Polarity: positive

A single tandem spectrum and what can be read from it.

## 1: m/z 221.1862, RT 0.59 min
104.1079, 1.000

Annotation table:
1 (221.1862): The ion is C10H25N2O3+. Class: Carboxylic acids and derivatives.
Peaks:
  104.1079 C5H14NO+ (C5H11NO2 lost)
